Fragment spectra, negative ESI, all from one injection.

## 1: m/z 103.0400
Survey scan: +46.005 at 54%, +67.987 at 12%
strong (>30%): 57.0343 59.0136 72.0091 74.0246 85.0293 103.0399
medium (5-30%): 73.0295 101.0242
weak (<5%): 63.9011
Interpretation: Ion formula C4H7O3-; adduct and structure open. Estimated probability 1.00. RT 875 s. CE 40.
Annotated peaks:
- 103.0399 = C4H7O3- precursor
- 85.0293 = C4H5O2- (H2O lost)
- 73.0295 = C3H5O2- (CH2O lost)
- 59.0136 = C2H3O2- (C2H4O lost)
- 57.0343 = C3H5O- (CH2O2 lost)

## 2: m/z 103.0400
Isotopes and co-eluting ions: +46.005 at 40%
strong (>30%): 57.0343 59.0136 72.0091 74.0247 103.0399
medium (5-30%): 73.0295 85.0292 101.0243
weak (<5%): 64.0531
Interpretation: Ion formula C4H7O3-; adduct and structure open. Estimated probability 1.00. RT 863 s. CE 40.
Annotated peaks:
- 103.0399 = C4H7O3- precursor
- 85.0292 = C4H5O2- (H2O lost)
- 73.0295 = C3H5O2- (CH2O lost)
- 59.0136 = C2H3O2- (C2H4O lost)
- 57.0343 = C3H5O- (CH2O2 lost)

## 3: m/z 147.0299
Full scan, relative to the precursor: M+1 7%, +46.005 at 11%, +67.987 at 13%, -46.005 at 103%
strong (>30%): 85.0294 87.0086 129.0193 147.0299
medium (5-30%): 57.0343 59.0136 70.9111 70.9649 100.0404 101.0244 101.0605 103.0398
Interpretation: [M-H]-, C5H8O5, CC(O)(CC(=O)O)C(=O)O, Citramalic acid [level 2] Isomers are not excluded. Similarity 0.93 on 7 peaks. RT 867 s. CE 40.
Annotated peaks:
- 147.0299 = C5H7O5- precursor
- 129.0193 = C5H5O4- (H2O lost)
- 103.0398 = C4H7O3- (CO2 lost)
- 101.0244 = C4H5O3- (CH2O2 lost)
- 87.0086 = C3H3O3- (C2H4O2 lost)
- 85.0294 = C4H5O2- (CH2O3 lost)
- 59.0136 = C2H3O2- acetate or sugar cross-ring ion
- 57.0343 = C3H5O- (C2H2O4 lost)

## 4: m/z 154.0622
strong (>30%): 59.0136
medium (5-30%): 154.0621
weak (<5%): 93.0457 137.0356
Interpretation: Ion formula C6H8N3O2-; adduct and structure open. Estimated probability 0.99. RT 865 s. CE 40.
Annotated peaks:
- 154.0621 = C6H8N3O2- precursor
- 59.0136 = C2H3O2- (C4H5N3 lost)

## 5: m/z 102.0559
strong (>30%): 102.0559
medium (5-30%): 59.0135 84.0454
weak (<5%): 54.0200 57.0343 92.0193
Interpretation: Ion formula C4H8NO2-; adduct and structure open. Estimated probability 1.00. RT 866 s. CE 40.
Annotated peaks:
- 102.0559 = C4H8NO2- precursor
- 84.0454 = C4H6NO- (H2O lost)
- 59.0135 = C2H3O2- (C2H5N lost)
- 57.0343 = C3H5O- (CH3NO lost)

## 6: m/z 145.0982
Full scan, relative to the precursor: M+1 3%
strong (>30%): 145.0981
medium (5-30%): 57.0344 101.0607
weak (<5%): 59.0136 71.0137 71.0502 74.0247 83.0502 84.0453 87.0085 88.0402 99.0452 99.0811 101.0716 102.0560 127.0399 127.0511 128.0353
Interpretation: Ion formula C6H13N2O2-; adduct and structure open. Estimated probability 1.00. RT 865 s. CE 40.
Annotated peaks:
- 145.0981 = C6H13N2O2- precursor
- 102.0560 = C4H8NO2- (C2H5N lost)
- 101.0716 = C4H9N2O- (C2H4O lost)
- 101.0607 = C5H9O2- (CH4N2 lost)
- 99.0452 = C5H7O2- (CH6N2 lost)
- 88.0402 = C3H6NO2- (C3H7N lost)
- 84.0453 = C4H6NO- (C2H7NO lost)
- 83.0502 = C5H7O- (CH6N2O lost)
- 74.0247 = C2H4NO2- (C4H9N lost)
- 71.0502 = C4H7O- (C2H6N2O lost)
- 71.0137 = C3H3O2- (C3H10N2 lost)
- 59.0136 = C2H3O2- (C4H10N2 lost)
- 57.0344 = C3H5O- (C3H8N2O lost)

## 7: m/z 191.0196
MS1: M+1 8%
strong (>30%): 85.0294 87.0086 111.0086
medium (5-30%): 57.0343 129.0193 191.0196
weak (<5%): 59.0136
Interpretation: [M-H]- of Citric acid (C6H8O7); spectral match. O=C(O)CC(O)(CC(=O)O)C(=O)O. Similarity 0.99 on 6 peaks. RT 871 s. CE 40.
Annotated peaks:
- 191.0196 = C6H7O7- precursor
- 129.0193 = C5H5O4- (CH2O3 lost)
- 111.0086 = C5H3O3- (CH4O4 lost)
- 87.0086 = C3H3O3- (C3H4O4 lost)
- 85.0294 = C4H5O2- (C2H2O5 lost)
- 57.0343 = C3H5O- (C3H2O6 lost)

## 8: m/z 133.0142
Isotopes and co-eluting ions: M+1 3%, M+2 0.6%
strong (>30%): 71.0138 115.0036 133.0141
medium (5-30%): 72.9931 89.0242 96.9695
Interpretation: Ion formula C4H5O5-; adduct and structure open. Class: Hydroxy acids and derivatives. Estimated probability 1.00. RT 861 s. CE 40.
Annotated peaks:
- 133.0141 = C4H5O5- precursor
- 115.0036 = C4H3O4- (H2O lost)
- 89.0242 = C3H5O3- (CO2 lost)
- 72.9931 = C2HO3- (C2H4O2 lost)
- 71.0138 = C3H3O2- (CH2O3 lost)

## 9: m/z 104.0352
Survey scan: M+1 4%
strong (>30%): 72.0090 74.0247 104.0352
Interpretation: Ion C3H6NO3-, likely [M-H]- of C3H7NO3; structure open. Estimated probability 0.98. RT 871 s. CE 40.
Structure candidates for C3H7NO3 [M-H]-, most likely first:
- 0.48 SERINE, NC(CO)C(=O)O
- 0.11 2,3-dihydroxypropanamide, NC(=O)C(O)CO
- 0.03 N,2-dihydroxy-N-methylacetamide, CN(O)C(=O)CO (in silico)
- 0.38 something else
Annotated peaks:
- 104.0352 = C3H6NO3- precursor
- 74.0247 = C2H4NO2- (CH2O lost)
- 72.0090 = C2H2NO2- (CH4O lost)

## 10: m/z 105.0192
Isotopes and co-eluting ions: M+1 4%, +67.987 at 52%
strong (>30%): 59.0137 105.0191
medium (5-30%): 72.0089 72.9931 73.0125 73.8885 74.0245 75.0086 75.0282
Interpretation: Ion formula C3H5O4-; adduct and structure open. Estimated probability 1.00. RT 874 s. CE 40.
Annotated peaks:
- 105.0191 = C3H5O4- precursor
- 75.0086 = C2H3O3- (CH2O lost)
- 72.9931 = C2HO3- (CH4O lost)
- 59.0137 = C2H3O2- (CH2O2 lost)

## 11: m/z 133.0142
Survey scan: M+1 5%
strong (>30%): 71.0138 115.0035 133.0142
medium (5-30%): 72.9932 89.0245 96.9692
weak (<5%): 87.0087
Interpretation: Ion formula C4H5O5-; adduct and structure open. Estimated probability 1.00. RT 872 s. CE 40.
Annotated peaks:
- 133.0142 = C4H5O5- precursor
- 115.0035 = C4H3O4- (H2O lost)
- 89.0245 = C3H5O3- (CO2 lost)
- 72.9932 = C2HO3- (C2H4O2 lost)
- 71.0138 = C3H3O2- (CH2O3 lost)

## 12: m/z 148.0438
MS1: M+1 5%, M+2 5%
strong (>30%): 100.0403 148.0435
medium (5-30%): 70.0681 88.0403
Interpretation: Ion C5H10NO2S-, likely [M-H]- of C5H11NO2S; structure open. Estimated probability 0.98. RT 861 s. CE 40.
Structure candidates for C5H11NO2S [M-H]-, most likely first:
- 0.30 Methionine, CSCCC(N)C(=O)O
- 0.05 2-(ethylamino)-3-sulfanylpropanoic acid, CCNC(CS)C(=O)O
- 0.65 something else
Annotated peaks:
- 148.0435 = C5H10NO2S- precursor
- 100.0403 = C4H6NO2- (CH4S lost)
- 88.0403 = C3H6NO2- (C2H4S lost)

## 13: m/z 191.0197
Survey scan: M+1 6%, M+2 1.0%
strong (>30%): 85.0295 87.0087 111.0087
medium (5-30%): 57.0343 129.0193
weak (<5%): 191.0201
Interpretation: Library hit: Citric acid; C6H8O7; [M-H]-; O=C(O)CC(O)(CC(=O)O)C(=O)O. RT 859 s. CE 40.
Annotated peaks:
- 191.0201 = C6H7O7- precursor
- 129.0193 = C5H5O4- (CH2O3 lost)
- 111.0087 = C5H3O3- (CH4O4 lost)
- 87.0087 = C3H3O3- (C3H4O4 lost)
- 85.0295 = C4H5O2- (C2H2O5 lost)
- 57.0343 = C3H5O- (C3H2O6 lost)

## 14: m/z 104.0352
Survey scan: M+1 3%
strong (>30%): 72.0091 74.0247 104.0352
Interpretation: Ion C3H6NO3-, likely [M-H]- of C3H7NO3; structure open. Estimated probability 0.99. RT 859 s. CE 40.
Structure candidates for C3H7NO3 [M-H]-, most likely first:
- 0.48 SERINE, NC(CO)C(=O)O
- 0.13 2,3-dihydroxypropanamide, NC(=O)C(O)CO
- 0.03 N,2-dihydroxy-N-methylacetamide, CN(O)C(=O)CO (in silico)
- 0.36 something else
Annotated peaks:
- 104.0352 = C3H6NO3- precursor
- 74.0247 = C2H4NO2- (CH2O lost)
- 72.0091 = C2H2NO2- (CH4O lost)

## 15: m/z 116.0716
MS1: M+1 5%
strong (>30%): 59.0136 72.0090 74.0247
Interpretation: Ion formula C5H10NO2-; adduct and structure open. Class: Carboxylic acids and derivatives. Estimated probability 1.00. RT 859 s. CE 40.
Annotated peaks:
- 74.0247 = C2H4NO2- (C3H6 lost)
- 72.0090 = C2H2NO2- (C3H8 lost)
- 59.0136 = C2H3O2- (C3H7N lost)

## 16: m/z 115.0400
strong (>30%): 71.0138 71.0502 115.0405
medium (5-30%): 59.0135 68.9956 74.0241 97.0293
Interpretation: Ion formula C5H7O3-; adduct and structure open. Estimated probability 1.00. RT 867 s. CE 40.
Annotated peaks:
- 115.0405 = C5H7O3- precursor
- 97.0293 = C5H5O2- (H2O lost)
- 71.0502 = C4H7O- (CO2 lost)
- 71.0138 = C3H3O2- (C2H4O lost)
- 59.0135 = C2H3O2- (C3H4O lost)

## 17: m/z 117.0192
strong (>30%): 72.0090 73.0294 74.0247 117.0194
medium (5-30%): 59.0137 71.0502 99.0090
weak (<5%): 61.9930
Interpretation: Ion formula C4H5O4-; adduct and structure open. Estimated probability 1.00. RT 859 s. CE 40.
Annotated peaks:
- 117.0194 = C4H5O4- precursor
- 99.0090 = C4H3O3- (H2O lost)
- 73.0294 = C3H5O2- (CO2 lost)
- 59.0137 = C2H3O2- (C2H2O2 lost)

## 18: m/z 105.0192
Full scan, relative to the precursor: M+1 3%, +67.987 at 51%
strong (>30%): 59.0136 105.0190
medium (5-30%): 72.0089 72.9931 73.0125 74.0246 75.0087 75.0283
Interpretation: Ion formula C3H5O4-; adduct and structure open. Estimated probability 1.00. RT 863 s. CE 40.
Annotated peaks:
- 105.0190 = C3H5O4- precursor
- 75.0087 = C2H3O3- (CH2O lost)
- 72.9931 = C2HO3- (CH4O lost)
- 59.0136 = C2H3O2- (CH2O2 lost)

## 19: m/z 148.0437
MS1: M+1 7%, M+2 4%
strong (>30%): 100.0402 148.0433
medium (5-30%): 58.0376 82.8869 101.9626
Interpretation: Ion C5H10NO2S-, likely [M-H]- of C5H11NO2S; structure open. Estimated probability 0.98. RT 873 s. CE 40.
Structure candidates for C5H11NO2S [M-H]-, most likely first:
- 0.30 Methionine, CSCCC(N)C(=O)O
- 0.70 something else
Annotated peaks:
- 148.0433 = C5H10NO2S- precursor
- 100.0402 = C4H6NO2- (CH4S lost)

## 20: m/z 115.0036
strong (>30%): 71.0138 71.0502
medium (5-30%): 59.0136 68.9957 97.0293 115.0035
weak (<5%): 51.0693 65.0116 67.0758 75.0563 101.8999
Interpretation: Ion formula C4H3O4-; adduct and structure open. Estimated probability 1.00. RT 869 s. CE 40.
Annotated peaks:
- 115.0035 = C4H3O4- precursor
- 71.0138 = C3H3O2- (CO2 lost)
- 59.0136 = C2H3O2- (C2O2 lost)

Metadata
Source given for the study: Homo sapiens
Instrument: Thermo Q Exactive Plus Orbitrap
Study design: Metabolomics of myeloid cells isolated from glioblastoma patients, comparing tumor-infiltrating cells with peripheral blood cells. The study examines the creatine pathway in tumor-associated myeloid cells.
Sample: chromatography: HILIC; Water''s Xbridge amide (100 x 3mm, 3.5 um); material: Brain
Data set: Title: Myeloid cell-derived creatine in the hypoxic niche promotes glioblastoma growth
